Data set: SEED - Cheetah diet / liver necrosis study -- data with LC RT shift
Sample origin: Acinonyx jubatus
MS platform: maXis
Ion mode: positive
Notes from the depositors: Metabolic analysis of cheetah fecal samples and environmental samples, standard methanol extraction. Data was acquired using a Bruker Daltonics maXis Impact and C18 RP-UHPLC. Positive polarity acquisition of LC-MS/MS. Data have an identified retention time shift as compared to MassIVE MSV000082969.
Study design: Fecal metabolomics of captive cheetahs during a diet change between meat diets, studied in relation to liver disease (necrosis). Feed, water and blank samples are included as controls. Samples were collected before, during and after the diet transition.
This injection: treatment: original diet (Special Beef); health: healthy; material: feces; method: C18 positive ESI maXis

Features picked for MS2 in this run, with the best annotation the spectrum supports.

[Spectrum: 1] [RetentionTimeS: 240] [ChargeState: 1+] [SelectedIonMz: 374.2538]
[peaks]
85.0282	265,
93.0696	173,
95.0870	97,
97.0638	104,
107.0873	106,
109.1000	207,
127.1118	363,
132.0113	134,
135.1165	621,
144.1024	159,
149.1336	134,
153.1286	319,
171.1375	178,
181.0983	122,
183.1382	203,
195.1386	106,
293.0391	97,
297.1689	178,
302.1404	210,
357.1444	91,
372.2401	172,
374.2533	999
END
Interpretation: CAR 12:1;O2, C19H35NO6, [M+H]+; acylcarnitine by its class-specific fragments.
Assigned peaks: m/z 374.2533 precursor; m/z 297.1689 C16H25O5+ loss of C3H11NO; m/z 195.1386 C12H19O2+ loss of C7H17NO4; m/z 183.1382 C11H19O2+ loss of C8H17NO4; m/z 171.1375 C10H19O2+; m/z 153.1286 C10H17O+; m/z 149.1336 C11H17+; m/z 144.1024 C7H14NO2+; m/z 135.1165 C10H15+; m/z 127.1118 C8H15O+; m/z 93.0696 C7H9+; m/z 85.0282 C4H5O2+

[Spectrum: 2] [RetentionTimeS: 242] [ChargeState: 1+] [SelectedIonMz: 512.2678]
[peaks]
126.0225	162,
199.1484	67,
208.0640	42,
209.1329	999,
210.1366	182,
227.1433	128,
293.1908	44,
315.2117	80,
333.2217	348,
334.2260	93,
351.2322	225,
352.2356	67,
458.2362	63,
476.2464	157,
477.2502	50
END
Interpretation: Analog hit: Taurocholic acid | CC(CCC(=O)NCCS(=O)(=O)O)C1CCC2C3C(O)CC4CC(O)CCC4(C)C3CC(O)C12C | [M+H-H2O]+ | delta +13.9793 | +O -H2. Ion formula C26H42NO7S+. The link is tentative.
Assigned peaks: m/z 476.2464 C26H38NO5S+ loss of 2 H2O; m/z 351.2322 C24H31O2+ loss of C2H11NO5S; m/z 333.2217 C24H29O+ loss of C2H13NO6S; m/z 227.1433 C16H19O+; m/z 209.1329 C16H17+; m/z 208.0640 C7H14NO4S+; m/z 199.1484 C15H19+; m/z 126.0225 C2H8NO3S+

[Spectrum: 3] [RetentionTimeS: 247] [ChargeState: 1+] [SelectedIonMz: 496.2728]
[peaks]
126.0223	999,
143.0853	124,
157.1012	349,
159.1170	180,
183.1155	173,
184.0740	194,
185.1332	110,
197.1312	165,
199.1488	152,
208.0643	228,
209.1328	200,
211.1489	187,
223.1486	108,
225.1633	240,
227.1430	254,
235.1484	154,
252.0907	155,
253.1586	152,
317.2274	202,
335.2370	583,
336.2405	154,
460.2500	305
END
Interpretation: Ion formula C26H42NO6S+; adduct and structure open.
Assigned peaks: m/z 460.2500 C26H38NO4S+ loss of 2 H2O; m/z 335.2370 C24H31O+ loss of C2H11NO5S; m/z 317.2274 C24H29+ loss of C2H13NO6S; m/z 253.1586 C18H21O+; m/z 252.0907 C9H18NO5S+; m/z 235.1484 C18H19+; m/z 227.1430 C16H19O+; m/z 225.1633 C17H21+; m/z 223.1486 C17H19+; m/z 211.1489 C16H19+; m/z 209.1328 C16H17+; m/z 208.0643 C7H14NO4S+; m/z 199.1488 C15H19+; m/z 185.1332 C14H17+; m/z 184.0740 C9H12O4+•; m/z 159.1170 C12H15+; m/z 157.1012 C12H13+; m/z 143.0853 C11H11+; m/z 126.0223 C2H8NO3S+

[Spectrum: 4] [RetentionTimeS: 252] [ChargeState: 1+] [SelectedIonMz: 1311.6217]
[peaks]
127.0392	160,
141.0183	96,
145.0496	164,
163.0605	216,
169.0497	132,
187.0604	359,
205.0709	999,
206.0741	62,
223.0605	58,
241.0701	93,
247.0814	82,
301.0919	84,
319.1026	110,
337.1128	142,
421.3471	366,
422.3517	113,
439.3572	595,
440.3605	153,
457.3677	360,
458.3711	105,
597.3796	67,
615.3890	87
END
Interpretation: Ion formula C61H99O30+; adduct and structure open.
Assigned peaks: m/z 457.3677 C30H49O3+; m/z 439.3572 C30H47O2+; m/z 421.3471 C30H45O+; m/z 337.1128 C13H21O10+; m/z 319.1026 C13H19O9+; m/z 301.0919 C13H17O8+; m/z 247.0814 C10H15O7+; m/z 241.0701 C11H13O6+; m/z 223.0605 C11H11O5+; m/z 205.0709 C8H13O6+; m/z 187.0604 C8H11O5+; m/z 169.0497 C8H9O4+; m/z 163.0605 C6H11O5+; m/z 145.0496 C6H9O4+; m/z 141.0183 C6H5O4+; m/z 127.0392 C6H7O3+

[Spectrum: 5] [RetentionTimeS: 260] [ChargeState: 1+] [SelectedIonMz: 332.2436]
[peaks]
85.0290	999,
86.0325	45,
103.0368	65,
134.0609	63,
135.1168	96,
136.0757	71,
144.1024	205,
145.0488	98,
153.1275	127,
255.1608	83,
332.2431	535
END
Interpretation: Level 3: CAR 10:0;O | C17H33NO5 | [M+H]+. The places of the oxygens and of any double bond are not determined.
Assigned peaks: m/z 332.2431 precursor; m/z 255.1608 C14H23O4+ loss of C3H11NO; m/z 153.1275 C10H17O+ loss of C7H17NO4; m/z 144.1024 C7H14NO2+ loss of C10H20O3; m/z 136.0757 C8H10NO+ loss of C9H24O4; m/z 135.1168 C10H15+ loss of C7H19NO5; m/z 134.0609 C8H8NO+ loss of C9H26O4; m/z 85.0290 C4H5O2+

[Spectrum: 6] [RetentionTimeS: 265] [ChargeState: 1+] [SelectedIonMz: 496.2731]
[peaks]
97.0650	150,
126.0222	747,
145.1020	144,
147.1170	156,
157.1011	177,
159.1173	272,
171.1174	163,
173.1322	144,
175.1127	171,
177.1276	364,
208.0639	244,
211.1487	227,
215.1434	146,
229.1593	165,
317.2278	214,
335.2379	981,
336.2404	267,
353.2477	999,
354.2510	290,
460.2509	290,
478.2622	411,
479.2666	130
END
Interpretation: Ion C26H42NO6S+, likely [M+H]+ of C26H41NO6S; structure open.
Ranked candidates for C26H41NO6S [M+H]+: CC(CCC(=O)NCCS(=O)(=O)O)C1CCC2C3CCC4CC(=O)CCC4(C)C3=CC(O)C12C (in silico) (0.10); CC(CCC(=O)NCCS(=O)(=O)O)C1CCC2C3C(=O)C=C4CC(O)CCC4(C)C3CCC12C (in silico) (0.04); CC(CCC(=O)NCCS(=O)(=O)O)C1CCC2C3=C(C(=O)CC21C)C1(C)CCC(O)CC1CC3 (in silico) (0.04); other (0.82)
Assigned peaks: m/z 478.2622 C26H40NO5S+ loss of H2O; m/z 460.2509 C26H38NO4S+ loss of 2 H2O; m/z 353.2477 C24H33O2+ loss of C2H9NO4S; m/z 335.2379 C24H31O+ loss of C2H11NO5S; m/z 317.2278 C24H29+ loss of C2H13NO6S; m/z 229.1593 C16H21O+; m/z 215.1434 C15H19O+; m/z 211.1487 C16H19+; m/z 208.0639 C7H14NO4S+; m/z 177.1276 C12H17O+; m/z 175.1127 C12H15O+; m/z 173.1322 C13H17+; m/z 171.1174 C13H15+; m/z 159.1173 C12H15+; m/z 157.1011 C12H13+; m/z 147.1170 C11H15+; m/z 145.1020 C11H13+; m/z 126.0222 C2H8NO3S+; m/z 97.0650 C6H9O+

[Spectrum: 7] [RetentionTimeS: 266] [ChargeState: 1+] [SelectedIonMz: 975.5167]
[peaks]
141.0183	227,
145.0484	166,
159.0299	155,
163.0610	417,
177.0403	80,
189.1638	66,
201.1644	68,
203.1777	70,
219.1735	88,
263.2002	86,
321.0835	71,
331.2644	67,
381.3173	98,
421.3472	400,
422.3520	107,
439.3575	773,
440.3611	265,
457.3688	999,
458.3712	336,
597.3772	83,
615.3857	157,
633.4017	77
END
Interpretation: Ion C48H79O20+, likely [M+H]+ of C48H78O20; structure open.
Assigned peaks: m/z 633.4017 C36H57O9+; m/z 597.3772 C36H53O7+; m/z 457.3688 C30H49O3+; m/z 439.3575 C30H47O2+; m/z 421.3472 C30H45O+; m/z 381.3173 C27H41O+; m/z 331.2644 C22H35O2+; m/z 321.0835 C12H17O10+; m/z 263.2002 C17H27O2+; m/z 201.1644 C15H21+; m/z 189.1638 C14H21+; m/z 177.0403 C6H9O6+; m/z 163.0610 C6H11O5+; m/z 159.0299 C6H7O5+; m/z 141.0183 C6H5O4+

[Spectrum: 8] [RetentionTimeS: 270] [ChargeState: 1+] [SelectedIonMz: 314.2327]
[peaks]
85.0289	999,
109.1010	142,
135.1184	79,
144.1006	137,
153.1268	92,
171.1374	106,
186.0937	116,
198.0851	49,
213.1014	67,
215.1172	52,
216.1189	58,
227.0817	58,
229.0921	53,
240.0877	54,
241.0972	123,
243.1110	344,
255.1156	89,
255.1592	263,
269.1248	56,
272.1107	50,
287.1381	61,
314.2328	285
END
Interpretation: Ion formula C17H32NO4+; adduct and structure open. Class: Fatty Acyls.
Assigned peaks: m/z 314.2328 precursor; m/z 255.1592 C14H23O4+ loss of C3H9N; m/z 171.1374 C10H19O2+ loss of C7H13NO2; m/z 153.1268 C10H17O+ loss of C7H15NO3; m/z 109.1010 C8H13+; m/z 85.0289 C4H5O2+

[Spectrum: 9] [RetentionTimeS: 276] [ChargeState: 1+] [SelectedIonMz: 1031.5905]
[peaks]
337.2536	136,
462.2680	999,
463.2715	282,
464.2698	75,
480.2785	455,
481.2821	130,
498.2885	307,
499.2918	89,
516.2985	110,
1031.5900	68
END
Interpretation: Ion formula C52H91N2O14S2+; adduct and structure open. Class: Steroids and steroid derivatives.
Assigned peaks: m/z 1031.5900 precursor; m/z 462.2680 C26H40NO4S+

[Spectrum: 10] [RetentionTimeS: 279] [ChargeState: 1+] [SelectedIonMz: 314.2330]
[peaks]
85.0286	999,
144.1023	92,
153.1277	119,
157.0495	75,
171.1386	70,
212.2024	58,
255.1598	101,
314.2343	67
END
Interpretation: CAR 10:1, C17H31NO4, [M+H]+; acylcarnitine by its class-specific fragments.
Assigned peaks: m/z 314.2343 precursor; m/z 255.1598 C14H23O4+ loss of C3H9N; m/z 212.2024 C13H26NO+ loss of C4H6O3; m/z 171.1386 C10H19O2+ loss of C7H13NO2; m/z 157.0495 C7H9O4+ loss of C10H23N; m/z 153.1277 C10H17O+ loss of C7H15NO3; m/z 144.1023 C7H14NO2+ loss of C10H18O2; m/z 85.0286 C4H5O2+

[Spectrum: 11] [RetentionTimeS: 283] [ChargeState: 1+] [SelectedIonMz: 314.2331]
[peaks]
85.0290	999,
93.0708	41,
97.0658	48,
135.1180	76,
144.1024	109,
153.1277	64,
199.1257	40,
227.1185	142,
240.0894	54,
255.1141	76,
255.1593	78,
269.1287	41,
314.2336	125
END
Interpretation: Level 3: CAR 10:1 | C17H31NO4 | [M+H]+.
Assigned peaks: m/z 314.2336 precursor; m/z 255.1593 C14H23O4+ loss of C3H9N; m/z 153.1277 C10H17O+ loss of C7H15NO3; m/z 144.1024 C7H14NO2+ loss of C10H18O2; m/z 135.1180 C10H15+ loss of C7H17NO4; m/z 97.0658 C6H9O+; m/z 93.0708 C7H9+; m/z 85.0290 C4H5O2+

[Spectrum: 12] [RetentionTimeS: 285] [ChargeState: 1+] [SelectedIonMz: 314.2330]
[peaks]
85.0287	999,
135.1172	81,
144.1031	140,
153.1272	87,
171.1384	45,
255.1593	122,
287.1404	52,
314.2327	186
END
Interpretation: acylcarnitine; CAR 10:1; C17H31NO4; [M+H]+.
Assigned peaks: m/z 314.2327 precursor; m/z 255.1593 C14H23O4+ loss of C3H9N; m/z 171.1384 C10H19O2+ loss of C7H13NO2; m/z 153.1272 C10H17O+ loss of C7H15NO3; m/z 144.1031 C7H14NO2+ loss of C10H18O2; m/z 135.1172 C10H15+ loss of C7H17NO4; m/z 85.0287 C4H5O2+

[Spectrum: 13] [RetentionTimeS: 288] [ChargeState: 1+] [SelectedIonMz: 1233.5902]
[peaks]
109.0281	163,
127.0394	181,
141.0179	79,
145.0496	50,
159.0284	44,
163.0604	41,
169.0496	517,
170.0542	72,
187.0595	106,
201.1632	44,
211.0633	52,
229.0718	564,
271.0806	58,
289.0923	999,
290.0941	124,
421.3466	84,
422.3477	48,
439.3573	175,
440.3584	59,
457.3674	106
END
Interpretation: Ion formula C59H93O27+; adduct and structure open. Class: Organooxygen compounds.
Assigned peaks: m/z 457.3674 C30H49O3+; m/z 439.3573 C30H47O2+; m/z 421.3466 C30H45O+; m/z 289.0923 C12H17O8+; m/z 271.0806 C12H15O7+; m/z 229.0718 C10H13O6+; m/z 201.1632 C15H21+; m/z 187.0595 C8H11O5+; m/z 169.0496 C8H9O4+; m/z 163.0604 C6H11O5+; m/z 159.0284 C6H7O5+; m/z 145.0496 C6H9O4+; m/z 141.0179 C6H5O4+; m/z 127.0394 C6H7O3+; m/z 109.0281 C6H5O2+

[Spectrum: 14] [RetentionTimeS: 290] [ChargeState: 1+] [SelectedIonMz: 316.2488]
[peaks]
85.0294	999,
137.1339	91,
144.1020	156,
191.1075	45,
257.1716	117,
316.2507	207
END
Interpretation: Ion formula C17H34NO4+; adduct and structure open.
Assigned peaks: m/z 316.2507 precursor; m/z 144.1020 C7H14NO2+ loss of C10H20O2; m/z 85.0294 C4H5O2+

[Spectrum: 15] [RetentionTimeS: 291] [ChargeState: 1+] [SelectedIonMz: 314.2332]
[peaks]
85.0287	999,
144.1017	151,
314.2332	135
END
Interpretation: Ion formula C17H32NO4+; adduct and structure open. Class: Fatty Acyls.
Assigned peaks: m/z 314.2332 precursor; m/z 144.1017 C7H14NO2+ loss of C10H18O2; m/z 85.0287 C4H5O2+

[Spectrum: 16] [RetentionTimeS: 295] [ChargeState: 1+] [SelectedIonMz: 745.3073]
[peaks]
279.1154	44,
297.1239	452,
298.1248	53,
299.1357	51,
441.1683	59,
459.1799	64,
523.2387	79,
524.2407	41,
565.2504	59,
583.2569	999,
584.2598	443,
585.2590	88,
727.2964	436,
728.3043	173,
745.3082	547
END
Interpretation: Ion C39H45N4O11+, likely [M+H]+ of C39H44N4O11; structure open. Class: Tetrapyrroles and derivatives.
Assigned peaks: m/z 745.3082 precursor; m/z 728.3043 C39H44N4O10+•; m/z 727.2964 C39H43N4O10+ loss of H2O; m/z 583.2569 C33H35N4O6+ loss of C6H10O5; m/z 524.2407 C28H34N3O7+; m/z 459.1799 C28H27O6+; m/z 297.1239 C17H17N2O3+

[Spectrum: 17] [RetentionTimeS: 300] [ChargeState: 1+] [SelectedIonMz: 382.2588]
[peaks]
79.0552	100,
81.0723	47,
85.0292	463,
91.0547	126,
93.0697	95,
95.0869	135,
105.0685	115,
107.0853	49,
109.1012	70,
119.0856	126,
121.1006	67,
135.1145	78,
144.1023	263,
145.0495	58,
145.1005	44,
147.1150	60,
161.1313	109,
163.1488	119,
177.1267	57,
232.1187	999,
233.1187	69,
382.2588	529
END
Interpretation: Lipid: CAR 14:3;O (C21H35NO5, [M+H]+).
Assigned peaks: m/z 382.2588 precursor; m/z 232.1187 C10H18NO5+ loss of C11H18; m/z 163.1488 C12H19+; m/z 145.1005 C11H13+; m/z 145.0495 C6H9O4+; m/z 144.1023 C7H14NO2+; m/z 121.1006 C9H13+; m/z 119.0856 C9H11+; m/z 109.1012 C8H13+; m/z 107.0853 C8H11+; m/z 93.0697 C7H9+; m/z 91.0547 C7H7+; m/z 85.0292 C4H5O2+; m/z 79.0552 C6H7+

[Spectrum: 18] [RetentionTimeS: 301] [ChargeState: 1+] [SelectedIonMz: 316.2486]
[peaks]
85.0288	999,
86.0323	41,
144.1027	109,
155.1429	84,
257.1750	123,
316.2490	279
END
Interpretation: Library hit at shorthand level: CAR 10:0 | C17H33NO4 | [M+H]+. Class: acylcarnitine.
Assigned peaks: m/z 316.2490 precursor; m/z 257.1750 C14H25O4+ loss of C3H9N; m/z 155.1429 C10H19O+ loss of C7H15NO3; m/z 144.1027 C7H14NO2+ loss of C10H20O2; m/z 85.0288 C4H5O2+

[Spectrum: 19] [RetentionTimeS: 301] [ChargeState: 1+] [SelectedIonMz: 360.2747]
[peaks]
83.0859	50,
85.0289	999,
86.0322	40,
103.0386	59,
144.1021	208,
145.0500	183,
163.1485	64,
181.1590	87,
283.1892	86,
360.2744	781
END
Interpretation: [M+H]+ of CAR 12:0;O, C19H37NO5 (rule-based lipid annotation).
Assigned peaks: m/z 360.2744 precursor; m/z 181.1590 C12H21O+ loss of C7H17NO4; m/z 163.1485 C12H19+ loss of C7H19NO5; m/z 145.0500 C6H9O4+; m/z 144.1021 C7H14NO2+; m/z 103.0386 C4H7O3+; m/z 85.0289 C4H5O2+; m/z 83.0859 C6H11+

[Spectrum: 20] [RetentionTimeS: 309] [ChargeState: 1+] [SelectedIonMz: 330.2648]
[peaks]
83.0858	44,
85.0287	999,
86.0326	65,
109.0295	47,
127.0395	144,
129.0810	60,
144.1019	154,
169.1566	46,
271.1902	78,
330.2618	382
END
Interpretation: Lipid: CAR 11:0 (C18H35NO4, [M+H]+).
Assigned peaks: m/z 330.2618 precursor; m/z 271.1902 C15H27O4+ loss of C3H9N; m/z 144.1019 C7H14NO2+ loss of C11H22O2; m/z 127.0395 C6H7O3+; m/z 109.0295 C6H5O2+; m/z 85.0287 C4H5O2+; m/z 83.0858 C6H11+

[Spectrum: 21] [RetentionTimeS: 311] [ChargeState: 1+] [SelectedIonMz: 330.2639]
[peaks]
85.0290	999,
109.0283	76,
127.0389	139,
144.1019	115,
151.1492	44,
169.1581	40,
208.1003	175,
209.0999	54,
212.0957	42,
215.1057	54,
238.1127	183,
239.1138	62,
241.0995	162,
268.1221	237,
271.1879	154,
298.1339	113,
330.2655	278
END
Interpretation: Ion formula C18H36NO4+; adduct and structure open.
Assigned peaks: m/z 330.2655 precursor; m/z 169.1581 C11H21O+ loss of C7H15NO3; m/z 151.1492 C11H19+ loss of C7H17NO4; m/z 144.1019 C7H14NO2+ loss of C11H22O2; m/z 127.0389 C6H7O3+; m/z 109.0283 C6H5O2+; m/z 85.0290 C4H5O2+

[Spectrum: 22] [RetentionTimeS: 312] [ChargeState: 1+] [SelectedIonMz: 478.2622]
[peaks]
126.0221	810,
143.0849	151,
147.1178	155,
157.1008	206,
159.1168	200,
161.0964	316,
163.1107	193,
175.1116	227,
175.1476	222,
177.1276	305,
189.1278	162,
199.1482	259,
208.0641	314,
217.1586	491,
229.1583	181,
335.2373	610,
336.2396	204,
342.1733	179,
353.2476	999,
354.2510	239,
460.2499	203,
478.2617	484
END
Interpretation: Ion C26H40NO5S+, likely [M+H]+ of C26H39NO5S; structure open. Class: Steroids and steroid derivatives.
Ranked candidates: CC(CCC(=O)NCCS(=O)(=O)O)C1CCC2C3C=CC4=CC(=O)CCC4(C)C3CCC12C as [M+H]+ (in silico) (0.17); CC(CCC(=O)NCCS(=O)(=O)O)C1CCC2C3C(O)CC4=CC(=O)CCC4(C)C3CCC12C as [M+H-H2O]+ (0.06); other (0.77)
Assigned peaks: m/z 478.2617 precursor; m/z 353.2476 C24H33O2+ loss of C2H7NO3S; m/z 342.1733 C17H28NO4S+ loss of C9H12O; m/z 335.2373 C24H31O+ loss of C2H9NO4S; m/z 229.1583 C16H21O+; m/z 217.1586 C15H21O+; m/z 208.0641 C7H14NO4S+; m/z 199.1482 C15H19+; m/z 189.1278 C13H17O+; m/z 177.1276 C12H17O+; m/z 175.1476 C13H19+; m/z 175.1116 C12H15O+; m/z 161.0964 C11H13O+; m/z 159.1168 C12H15+; m/z 157.1008 C12H13+; m/z 147.1178 C11H15+; m/z 143.0849 C11H11+; m/z 126.0221 C2H8NO3S+

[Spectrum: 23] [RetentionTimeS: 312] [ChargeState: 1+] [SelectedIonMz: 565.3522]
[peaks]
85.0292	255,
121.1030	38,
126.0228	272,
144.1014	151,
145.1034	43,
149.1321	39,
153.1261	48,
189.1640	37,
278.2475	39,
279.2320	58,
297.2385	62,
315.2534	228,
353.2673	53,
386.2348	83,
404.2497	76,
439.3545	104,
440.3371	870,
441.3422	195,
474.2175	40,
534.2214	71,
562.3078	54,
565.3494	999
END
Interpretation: Ion C27H53N2O8S+, likely [M+H]+ of C27H52N2O8S; structure open.
Ranked candidates for C27H52N2O8S [M+H]+: C[N+](C)(C)CC(CC(=O)[O-])OC(=O)CCCCCCCCCCCCCCCCC(=O)NCCS(=O)(=O)O (in silico) (0.22); other (0.78)
Assigned peaks: m/z 565.3494 precursor; m/z 440.3371 C25H46NO5+ loss of C2H7NO3S; m/z 439.3545 C25H47N2O4+ loss of C2H6O4S; m/z 386.2348 C20H36NO4S+ loss of C7H17NO4; m/z 315.2534 C18H35O4+; m/z 279.2320 C18H31O2+; m/z 278.2475 C18H32NO+; m/z 189.1640 C14H21+; m/z 149.1321 C11H17+; m/z 144.1014 C7H14NO2+; m/z 126.0228 C2H8NO3S+; m/z 85.0292 C4H5O2+

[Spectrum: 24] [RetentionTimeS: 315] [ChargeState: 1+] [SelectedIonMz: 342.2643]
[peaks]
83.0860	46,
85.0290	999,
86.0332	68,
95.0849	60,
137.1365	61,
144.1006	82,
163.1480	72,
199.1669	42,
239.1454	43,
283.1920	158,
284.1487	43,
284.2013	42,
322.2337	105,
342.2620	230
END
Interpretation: Ion formula C19H36NO4+; adduct and structure open. Class: Fatty Acyls.
Assigned peaks: m/z 342.2620 precursor; m/z 283.1920 C16H27O4+ loss of C3H9N; m/z 163.1480 C12H19+ loss of C7H17NO4; m/z 95.0849 C7H11+; m/z 85.0290 C4H5O2+; m/z 83.0860 C6H11+

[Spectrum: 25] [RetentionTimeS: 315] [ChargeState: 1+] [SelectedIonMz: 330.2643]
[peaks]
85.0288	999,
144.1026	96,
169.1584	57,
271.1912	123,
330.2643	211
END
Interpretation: Fragments are those of a acylcarnitine. Mass fits CAR 11:0, C18H35NO4, as [M+H]+.
Assigned peaks: m/z 330.2643 precursor; m/z 271.1912 C15H27O4+ loss of C3H9N; m/z 169.1584 C11H21O+ loss of C7H15NO3; m/z 144.1026 C7H14NO2+ loss of C11H22O2; m/z 85.0288 C4H5O2+
